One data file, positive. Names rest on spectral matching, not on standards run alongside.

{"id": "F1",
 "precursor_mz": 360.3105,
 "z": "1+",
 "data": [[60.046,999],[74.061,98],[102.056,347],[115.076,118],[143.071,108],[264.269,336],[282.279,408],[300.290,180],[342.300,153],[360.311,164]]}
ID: Main product ions: 282.279 C18H36NO+, 264.269 C18H34N+, 102.056 C4H8NO2+, 60.046 C2H6NO+. C20H41NO4, [M+H]+: Cer 20:0;O3 or an isomer (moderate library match). tR 620 s.

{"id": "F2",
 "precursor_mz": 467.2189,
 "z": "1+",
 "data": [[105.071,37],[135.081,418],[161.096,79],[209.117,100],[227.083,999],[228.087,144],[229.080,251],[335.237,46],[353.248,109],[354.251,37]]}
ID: Assigned ions: 353.248 C24H33O2+, 227.083 C12H16ClO2+, 135.081 C9H11O+. C25H36ClO6+; most likely C25H35ClO6 as [M+H]+. No structure assigned. tR 620 s.
Chance of each structure for C25H35ClO6 [M+H]+: CC(C)(c1ccc(OCC(O)CCl)cc1)c1ccc(OCC(O)COCCCCO)cc1: 16% | CCOCCOCC(O)COc1ccc(C(C)(C)c2ccc(OCC(O)CCl)cc2)cc1 (in silico): 3% | COCC(C)OCC(O)COc1ccc(C(C)(C)c2ccc(OCC(O)CCl)cc2)cc1 (in silico): 3% | something else: 78%

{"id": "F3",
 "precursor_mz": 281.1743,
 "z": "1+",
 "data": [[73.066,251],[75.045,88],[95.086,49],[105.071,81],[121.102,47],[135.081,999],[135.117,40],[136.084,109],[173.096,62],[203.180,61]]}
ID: Fragments: 135.081 C9H11O+, 75.045 C3H7O2+, 73.066 C4H9O+. Composition C16H25O4+; not identified further. tR 620 s.

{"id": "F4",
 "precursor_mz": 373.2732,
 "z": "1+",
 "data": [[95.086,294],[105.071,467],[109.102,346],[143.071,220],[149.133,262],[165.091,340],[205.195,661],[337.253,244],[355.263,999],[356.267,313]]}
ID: Fragment formulas: 355.263 C24H35O2+, 205.195 C15H25+, 105.071 C8H9+. Composition C24H37O3+; not identified further. tR 620 s.

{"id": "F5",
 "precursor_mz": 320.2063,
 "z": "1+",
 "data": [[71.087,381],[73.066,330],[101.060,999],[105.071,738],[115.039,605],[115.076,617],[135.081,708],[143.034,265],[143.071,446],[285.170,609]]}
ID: Peaks explained: 285.170 C15H25O5+, 135.081 C9H11O+, 115.076 C6H11O2+, 115.039 C5H7O3+, 105.071 C8H9+, 101.060 C5H9O2+. C15H30NO6+; most likely C15H26O6 as [M+NH4]+. No structure assigned. tR 621 s.

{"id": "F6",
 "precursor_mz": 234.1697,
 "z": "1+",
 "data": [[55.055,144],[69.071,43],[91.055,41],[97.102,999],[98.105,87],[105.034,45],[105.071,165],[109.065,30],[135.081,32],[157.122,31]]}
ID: Peaks explained: 105.071 C8H9+, 105.034 C7H5O+, 97.102 C7H13+, 91.055 C7H7+, 69.071 C5H9+, 55.055 C4H7+. C11H24NO4+; most likely C11H20O4 as [M+NH4]+. No structure assigned. tR 622 s.

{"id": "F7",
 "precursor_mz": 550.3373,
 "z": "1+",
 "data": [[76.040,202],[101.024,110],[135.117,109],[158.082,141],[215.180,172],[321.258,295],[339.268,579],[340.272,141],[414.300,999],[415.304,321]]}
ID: Fragments: 414.300 C26H40NO3+, 339.268 C24H35O+, 321.258 C24H33+, 215.180 C16H23+, 158.082 C7H12NO3+, 76.040 C2H6NO2+. C30H48NO8+; most likely C30H47NO8 as [M+H]+. No structure assigned. Likely class: Steroids and steroid derivatives. tR 622 s.
Chance of each structure for C30H47NO8 [M+H]+: CC(CCC(=O)NCC(=O)O)C1CCC2C3CCC4CC(OC(=O)CCC(=O)O)CCC4(C)C3CC(O)C12C (in silico): 16% | something else: 84%

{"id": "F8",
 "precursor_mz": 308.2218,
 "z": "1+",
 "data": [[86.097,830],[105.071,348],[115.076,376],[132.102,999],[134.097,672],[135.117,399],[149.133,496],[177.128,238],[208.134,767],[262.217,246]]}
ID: Composition C18H30NO3+; not identified further. tR 623 s.
Chance of each structure for C18H31NO4 [M+H-H2O]+: N-[[3-Hydroxy-2-(2-pentenyl)cyclopentyl]acetyl]isoleucine, CCC=CCC1C(O)CCC1CC(=O)NC(C(=O)O)C(C)CC: 15% | something else: 85%

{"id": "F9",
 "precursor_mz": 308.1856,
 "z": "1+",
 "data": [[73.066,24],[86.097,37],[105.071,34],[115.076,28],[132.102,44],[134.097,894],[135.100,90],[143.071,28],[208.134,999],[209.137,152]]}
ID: Fragments: 208.134 C12H18NO2+, 134.097 C9H12N+, 132.102 C6H14NO2+. C17H26NO4+; most likely C17H25NO4 as [M+H]+. No structure assigned. tR 625 s.

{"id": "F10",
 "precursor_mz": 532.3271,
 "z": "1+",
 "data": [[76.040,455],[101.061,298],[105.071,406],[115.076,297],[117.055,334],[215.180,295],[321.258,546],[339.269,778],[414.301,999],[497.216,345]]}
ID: Composition C30H46NO7+; not identified further. This ion alone may not settle the call. tR 625 s.

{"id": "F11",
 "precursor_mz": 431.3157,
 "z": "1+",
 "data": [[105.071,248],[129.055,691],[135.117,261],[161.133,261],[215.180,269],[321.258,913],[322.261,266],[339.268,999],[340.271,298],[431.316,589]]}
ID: Composition C27H43O4+; not identified further. tR 629 s.

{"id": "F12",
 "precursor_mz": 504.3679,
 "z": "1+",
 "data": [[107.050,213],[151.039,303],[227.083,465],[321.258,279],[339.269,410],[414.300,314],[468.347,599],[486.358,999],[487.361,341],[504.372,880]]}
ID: Composition C30H50NO5+; not identified further. Likely class: Steroids and steroid derivatives. tR 632 s.

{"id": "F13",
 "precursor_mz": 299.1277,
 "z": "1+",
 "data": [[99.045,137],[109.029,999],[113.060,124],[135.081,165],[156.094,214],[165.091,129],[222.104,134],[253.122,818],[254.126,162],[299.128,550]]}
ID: Main product ions: 253.122 C17H17O2+, 109.029 C6H5O2+. Composition C18H19O4+; not identified further. tR 633 s.

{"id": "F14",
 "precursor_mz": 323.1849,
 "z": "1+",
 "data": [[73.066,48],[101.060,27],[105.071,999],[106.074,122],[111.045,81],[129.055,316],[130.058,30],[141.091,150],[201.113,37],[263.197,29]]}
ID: Assigned ions: 141.091 C8H13O2+, 129.055 C6H9O3+, 111.045 C6H7O2+, 105.071 C8H9+, 73.066 C4H9O+. C18H27O5+; most likely C18H26O5 as [M+H]+. No structure assigned. tR 633 s.

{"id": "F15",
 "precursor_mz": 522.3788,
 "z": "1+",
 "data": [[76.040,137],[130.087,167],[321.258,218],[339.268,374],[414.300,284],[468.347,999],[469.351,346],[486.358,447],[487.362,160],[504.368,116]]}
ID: Fragments: 486.358 C30H48NO4+, 468.347 C30H46NO3+, 130.087 C6H12NO2+. C30H52NO6+; most likely C30H51NO6 as [M+H]+. No structure assigned. tR 634 s.

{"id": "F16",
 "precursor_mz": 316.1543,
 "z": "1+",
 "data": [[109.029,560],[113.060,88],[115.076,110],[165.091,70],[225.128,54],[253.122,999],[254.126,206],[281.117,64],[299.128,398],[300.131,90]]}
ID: Assigned ions: 299.128 C18H19O4+, 253.122 C17H17O2+, 115.076 C6H11O2+, 109.029 C6H5O2+. C18H22NO4+; most likely C18H18O4 as [M+NH4]+. No structure assigned. tR 634 s.

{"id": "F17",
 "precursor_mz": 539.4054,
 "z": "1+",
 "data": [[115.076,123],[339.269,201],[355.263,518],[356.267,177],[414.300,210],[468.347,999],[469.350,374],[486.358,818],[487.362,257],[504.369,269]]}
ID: Peaks explained: 486.358 C30H48NO4+, 468.347 C30H46NO3+. C30H55N2O6+; most likely C30H51NO6 as [M+NH4]+. No structure assigned. tR 635 s.

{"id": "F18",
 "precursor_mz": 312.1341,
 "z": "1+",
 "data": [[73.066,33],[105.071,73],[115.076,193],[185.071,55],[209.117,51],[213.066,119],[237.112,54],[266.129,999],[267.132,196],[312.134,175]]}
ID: Main product ions: 266.129 C16H16N3O+, 115.076 C6H11O2+. C17H18N3O3+; most likely C17H17N3O3 as [M+H]+. No structure assigned. tR 636 s.
Chance of each structure for C17H17N3O3 [M+H]+: CC(C)C(NC(=O)c1cc2c(cn1)[nH]c1ccccc12)C(=O)O: 31% | CC(C)C(NC(=O)c1nccc2c1[nH]c1ccccc12)C(=O)O (in silico): 9% | something else: 60%

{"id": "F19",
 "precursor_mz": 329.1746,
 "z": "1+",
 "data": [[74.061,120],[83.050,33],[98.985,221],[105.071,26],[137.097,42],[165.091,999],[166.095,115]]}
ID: Assigned ions: 165.091 C10H13O2+, 137.097 C9H13O+. Composition C20H25O4+; not identified further. tR 636 s.

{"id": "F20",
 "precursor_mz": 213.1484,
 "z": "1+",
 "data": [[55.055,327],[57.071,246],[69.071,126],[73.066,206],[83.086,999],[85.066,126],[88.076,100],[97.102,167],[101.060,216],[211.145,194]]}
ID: Fragments: 101.060 C5H9O2+, 83.086 C6H11+, 57.071 C4H9+, 55.055 C4H7+. C12H21O3+; most likely C12H20O3 as [M+H]+. No structure assigned. tR 637 s.

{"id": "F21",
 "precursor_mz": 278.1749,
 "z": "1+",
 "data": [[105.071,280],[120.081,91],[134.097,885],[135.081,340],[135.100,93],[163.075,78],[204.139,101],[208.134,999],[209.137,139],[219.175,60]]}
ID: Assigned ions: 208.134 C12H18NO2+, 135.081 C9H11O+, 134.097 C9H12N+, 105.071 C8H9+. C16H24NO3+; most likely C16H23NO3 as [M+H]+. No structure assigned. tR 639 s.

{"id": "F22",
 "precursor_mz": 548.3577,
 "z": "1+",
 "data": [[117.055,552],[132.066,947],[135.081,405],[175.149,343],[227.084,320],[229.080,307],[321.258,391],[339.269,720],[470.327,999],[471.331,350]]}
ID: Fragments: 470.327 C29H44NO4+, 132.066 C5H10NO3+. Best ion formula, uncertain: C31H50NO7+. tR 645 s.

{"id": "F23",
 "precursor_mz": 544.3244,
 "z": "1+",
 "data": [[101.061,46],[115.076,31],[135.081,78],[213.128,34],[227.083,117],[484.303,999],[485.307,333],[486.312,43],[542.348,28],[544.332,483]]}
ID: Fragment formulas: 484.303 C27H43NNaO5+, 135.081 C9H11O+, 101.061 C5H9O2+. C29H47NNaO7+; most likely C29H47NO7 as [M+Na]+. No structure assigned. tR 646 s.

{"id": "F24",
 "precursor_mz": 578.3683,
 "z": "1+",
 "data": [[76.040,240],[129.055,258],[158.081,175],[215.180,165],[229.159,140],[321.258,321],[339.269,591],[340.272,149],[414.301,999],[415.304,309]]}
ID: Peaks explained: 414.301 C26H40NO3+, 339.269 C24H35O+, 321.258 C24H33+, 158.081 C7H12NO3+, 129.055 C6H9O3+, 76.040 C2H6NO2+. C32H52NO8+; most likely C32H51NO8 as [M+H]+. No structure assigned. tR 646 s.

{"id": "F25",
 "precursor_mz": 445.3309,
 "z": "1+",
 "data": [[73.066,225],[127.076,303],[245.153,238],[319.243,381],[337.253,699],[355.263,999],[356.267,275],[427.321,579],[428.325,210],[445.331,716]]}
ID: Peaks explained: 427.321 C28H43O3+, 355.263 C24H35O2+, 245.153 C16H21O2+, 127.076 C7H11O2+. Best ion formula, uncertain: C28H45O4+. Likely class: Steroids and steroid derivatives. tR 647 s.

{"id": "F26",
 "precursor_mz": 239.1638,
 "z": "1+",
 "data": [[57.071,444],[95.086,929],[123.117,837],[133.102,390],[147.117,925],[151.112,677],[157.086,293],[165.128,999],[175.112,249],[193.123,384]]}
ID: Main product ions: 165.128 C11H17O+, 95.086 C7H11+. Composition C14H23O3+; not identified further. tR 650 s.

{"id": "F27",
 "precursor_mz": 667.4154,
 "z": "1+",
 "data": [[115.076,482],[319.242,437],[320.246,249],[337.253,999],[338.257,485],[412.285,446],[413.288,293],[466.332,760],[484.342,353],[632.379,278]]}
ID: Assigned ions: 484.342 C30H46NO4+, 413.288 C18H41N2O8+, 412.285 C26H38NO3+, 337.253 C24H33O+, 319.242 C24H31+, 115.076 C6H11O2+. C35H59N2O10+; most likely C35H55NO10 as [M+NH4]+. No structure assigned. tR 650 s.

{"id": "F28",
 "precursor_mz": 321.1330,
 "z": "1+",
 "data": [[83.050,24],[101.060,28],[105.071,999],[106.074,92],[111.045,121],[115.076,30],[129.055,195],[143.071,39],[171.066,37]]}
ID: C17H21O6+; most likely C17H20O6 as [M+H]+. No structure assigned. tR 651 s.

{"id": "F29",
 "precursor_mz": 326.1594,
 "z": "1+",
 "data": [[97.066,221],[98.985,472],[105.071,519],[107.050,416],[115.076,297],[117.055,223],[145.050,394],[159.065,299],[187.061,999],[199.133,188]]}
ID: Fragment formulas: 187.061 C8H11O5+, 107.050 C7H7O+, 105.071 C8H9+. C16H24NO6+; most likely C16H20O6 as [M+NH4]+. No structure assigned. tR 651 s.

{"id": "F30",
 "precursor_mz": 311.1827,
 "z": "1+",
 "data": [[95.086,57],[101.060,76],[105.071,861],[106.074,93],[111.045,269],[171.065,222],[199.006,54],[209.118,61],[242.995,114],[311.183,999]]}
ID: C15H28NaO5+; most likely C15H28O5 as [M+Na]+. No structure assigned. Likely class: Fatty Acyls. This ion alone may not settle the call. tR 652 s.

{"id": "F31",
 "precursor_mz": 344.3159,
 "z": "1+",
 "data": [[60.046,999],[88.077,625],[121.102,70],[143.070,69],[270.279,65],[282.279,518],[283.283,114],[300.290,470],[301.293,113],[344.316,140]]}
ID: Main product ions: 88.077 C4H10NO+, 60.046 C2H6NO+. Composition C20H42NO3+; not identified further. tR 655 s.

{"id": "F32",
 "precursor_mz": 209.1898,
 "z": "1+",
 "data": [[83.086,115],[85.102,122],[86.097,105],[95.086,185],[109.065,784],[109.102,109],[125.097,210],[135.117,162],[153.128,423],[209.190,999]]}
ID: Fragments: 153.128 C10H17O+, 109.065 C7H9O+. Precursor ion composition C14H25O+; no structure assigned. tR 656 s.

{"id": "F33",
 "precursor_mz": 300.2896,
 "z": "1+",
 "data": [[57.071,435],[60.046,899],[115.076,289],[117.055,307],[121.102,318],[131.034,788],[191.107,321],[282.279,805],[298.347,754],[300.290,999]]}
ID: Assigned ions: 282.279 C18H36NO+, 121.102 C9H13+, 60.046 C2H6NO+, 57.071 C4H9+. Composition C18H38NO2+; not identified further. tR 656 s.
Chance of each structure for C18H37NO2 [M+H]+: 11-hydroxyoctadecanamide, CCCCCCCC(O)CCCCCCCCCC(N)=O: 8% | 10-hydroxyoctadecanamide, CCCCCCCCC(O)CCCCCCCCC(N)=O: 8% | something else: 84%

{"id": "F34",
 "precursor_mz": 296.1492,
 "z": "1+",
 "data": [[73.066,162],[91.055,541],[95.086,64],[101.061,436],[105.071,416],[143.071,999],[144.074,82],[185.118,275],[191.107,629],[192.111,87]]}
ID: Peaks explained: 191.107 C12H15O2+, 91.055 C7H7+. C15H22NO5+; most likely C15H18O5 as [M+NH4]+. No structure assigned. tR 659 s.

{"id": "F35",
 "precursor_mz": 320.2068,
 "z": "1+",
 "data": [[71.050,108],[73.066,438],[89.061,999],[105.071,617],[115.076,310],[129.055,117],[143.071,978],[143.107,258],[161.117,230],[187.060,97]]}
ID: Fragments: 105.071 C8H9+, 89.061 C4H9O2+, 73.066 C4H9O+. C15H30NO6+; most likely C15H26O6 as [M+NH4]+. No structure assigned. tR 660 s.

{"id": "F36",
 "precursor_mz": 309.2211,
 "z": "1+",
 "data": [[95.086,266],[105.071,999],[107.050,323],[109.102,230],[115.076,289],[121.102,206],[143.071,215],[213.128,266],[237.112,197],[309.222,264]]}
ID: Assigned ions: 213.128 C15H17O+, 107.050 C7H7O+, 105.071 C8H9+, 95.086 C7H11+. Composition C22H29O+; not identified further. tR 660 s.

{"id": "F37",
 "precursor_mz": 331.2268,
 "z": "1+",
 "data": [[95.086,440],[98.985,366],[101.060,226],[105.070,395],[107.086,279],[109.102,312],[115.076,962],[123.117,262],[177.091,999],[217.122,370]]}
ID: Main product ions: 177.091 C11H13O2+, 115.076 C6H11O2+, 105.070 C8H9+, 95.086 C7H11+. Formula only (level 4): ion C21H31O3+; adduct uncertain. tR 663 s.

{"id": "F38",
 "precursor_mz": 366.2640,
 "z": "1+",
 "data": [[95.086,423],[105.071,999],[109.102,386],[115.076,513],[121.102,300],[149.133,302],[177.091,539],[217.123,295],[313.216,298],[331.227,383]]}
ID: Fragments: 331.227 C21H31O3+, 177.091 C11H13O2+, 115.076 C6H11O2+, 109.102 C8H13+, 105.071 C8H9+, 95.086 C7H11+. Composition C21H36NO4+; not identified further. tR 663 s.

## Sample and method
Organism: Fusarium fujikuroi
Mass spectrometer: Q Exactive
Run details: treatment: unconditioned medium control; medium: high-nitrogen ICI medium (60 mM NH4NO3); material: culture extract
Study: Fusarium
